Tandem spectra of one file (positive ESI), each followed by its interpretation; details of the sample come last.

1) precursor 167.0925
167.0924:14[C7H11N4O+ (precursor)] 150.1024:7 126.0857:6 125.0823:100[C5H9N4+] 124.0871:11[C6H10N3+] 109.0763:5[C6H9N2+]
-> C7H11N4O+; most likely C7H10N4O as [M+H]+. No structure assigned. Class: Organonitrogen compounds. Retention time: 7.6 min.
Candidates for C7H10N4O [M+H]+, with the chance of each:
  CC(=O)Nc1nc(C)nc(C)n1 (in silico) 0.06
  CC(=O)Nc1nnc(C)c(C)n1 (in silico) 0.05
  N-[6-(methylamino)pyrimidin-4-yl]acetamide, CNc1cc(NC(C)=O)ncn1 0.04
  other 0.85

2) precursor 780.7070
537.4865:23[C34H65O4+] 536.4738:23 535.4710:52[C34H63O4+] 523.4715:36[C33H63O4+] 522.4597:19 521.4572:53[C33H61O4+] 510.4604:34 509.4563:100[C32H61O4+] 507.4417:33[C32H59O4+] 285.2418:19[C17H33O3+] 135.1185:26 123.1170:24[C9H15+] 121.1015:35[C9H13+] 117.0925:34 111.0810:19[C7H11O+] 109.1015:40[C8H13+] 97.1024:23 95.0860:66[C7H11+] 87.0445:18[C4H7O2+] 85.1016:39[C6H13+] 83.0860:35[C6H11+] 81.0705:48[C6H9+]
-> Lipid: TG 45:1 (C48H90O6, [M+NH4]+). Retention time: 7.5 min.

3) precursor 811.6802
811.6778:100[C50H92NaO6+ (precursor)] 569.4644:4 558.4662:4[C36H62O4+•] 557.4550:9[C34H62NaO4+] 535.4827:5 309.2787:12[C20H37O2+] 283.2675:4 175.1350:5 135.1184:4 121.1016:10[C9H13+] 117.0916:8[C6H13O2+] 115.0768:5 111.0819:5 109.1015:8[C8H13+] 101.0613:4 97.1027:5 95.0860:15[C7H11+] 93.0713:5 89.0611:7 87.0446:7[C4H7O2+] 83.0869:7 81.0704:13[C6H9+]
-> Best ion formula, uncertain: C50H92NaO6+. Retention time: 7.5 min.

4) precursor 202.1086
202.1086:33[C10H12N5+ (precursor)] 179.0927:10 175.0978:6[C9H11N4+] 163.0975:5[C8H11N4+] 162.0876:9 162.0770:5[C7H8N5+] 161.0821:100[C8H9N4+] 136.0869:5[C7H10N3+] 135.0664:7[C6H7N4+] 134.0713:8[C7H8N3+] 122.0714:4[C6H8N3+] 120.0558:16[C6H6N3+] 93.0452:6[C5H5N2+] 79.0296:5[C4H3N2+]
-> Ion formula C10H12N5+; adduct and structure open. Retention time: 7.5 min.

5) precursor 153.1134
153.1132:54[C7H13N4+ (precursor)] 138.1025:4 137.1071:5 136.0869:32[C7H10N3+] 114.1030:4[C5H12N3+] 113.1074:4[C6H13N2+] 113.0894:5 113.0359:4 112.0873:100[C5H10N3+] 112.0358:7 111.0919:41[C6H11N2+] 111.0800:18 110.0716:19[C5H8N3+] 109.0763:12[C6H9N2+] 97.0764:9[C5H9N2+] 95.0608:21[C5H7N2+] 85.0765:13[C4H9N2+] 83.0609:6[C4H7N2+]
-> Ion formula C7H13N4+; adduct and structure open. Retention time: 7.6 min.

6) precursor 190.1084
190.1086:45[C9H12N5+ (precursor)] 175.0979:7 173.0822:12[C9H9N4+] 163.0977:11[C8H11N4+] 151.0974:11[C7H11N4+] 150.1025:11[C8H12N3+] 150.0889:15 149.0820:100[C7H9N4+] 148.0867:25[C8H10N3+] 136.0868:5[C7H10N3+] 134.0713:6[C7H8N3+] 133.0758:5[C8H9N2+] 124.0870:15[C6H10N3+] 122.0715:10[C6H8N3+] 112.0871:5[C5H10N3+] 111.0794:10 110.0717:17[C5H8N3+] 109.0763:11[C6H9N2+] 108.0561:13[C5H6N3+] 107.0607:15[C6H7N2+] 83.0610:6[C4H7N2+] 80.0501:13[C5H6N+]
-> Ion formula C9H12N5+; adduct and structure open. Retention time: 7.6 min.

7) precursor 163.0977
163.0976:100[C8H11N4+ (precursor)] 148.0866:10 146.0712:7[C8H8N3+] 140.0817:10 136.0869:38[C7H10N3+] 124.0869:11[C6H10N3+] 123.0919:7[C7H11N2+] 123.0792:32[C6H9N3+•] 123.0667:8[C5H7N4+] 122.0714:94[C6H8N3+] 121.0762:9[C7H9N2+] 121.0636:7 120.0558:6[C6H6N3+] 109.0763:5[C6H9N2+] 107.0607:6[C6H7N2+] 98.0717:5[C4H8N3+] 97.0764:12[C5H9N2+] 95.0608:16[C5H7N2+] 83.0609:14[C4H7N2+] 82.0531:30 81.0453:37[C4H5N2+] 80.0375:5
-> Ion formula C8H11N4+; adduct and structure open. Retention time: 7.5 min.

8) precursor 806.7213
549.4858:26 547.4715:25[C35H63O4+] 537.4874:17[C34H65O4+] 536.4754:36 535.4716:100[C34H63O4+] 521.4547:21 311.2575:15[C19H35O3+] 299.2575:25[C18H35O3+] 237.2216:16[C16H29O+] 219.2141:14 135.1168:28[C10H15+] 123.1173:28[C9H15+] 121.1014:49[C9H13+] 117.0912:23[C6H13O2+] 111.0809:23[C7H11O+] 109.1015:38[C8H13+] 97.1016:25[C7H13+] 95.0859:58[C7H11+] 93.0714:15 85.1025:14 83.0860:32[C6H11+] 81.0704:50[C6H9+]
-> Lipid: TG 47:2 (C50H92O6, [M+NH4]+). Retention time: 7.6 min.

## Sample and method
Listed for the study as a whole: Homo sapiens, environmental samples
Instrument: Orbitrap (Q-Exactive)
Study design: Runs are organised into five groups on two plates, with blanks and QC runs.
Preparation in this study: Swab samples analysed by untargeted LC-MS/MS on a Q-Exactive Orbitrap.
Run details: material: swab
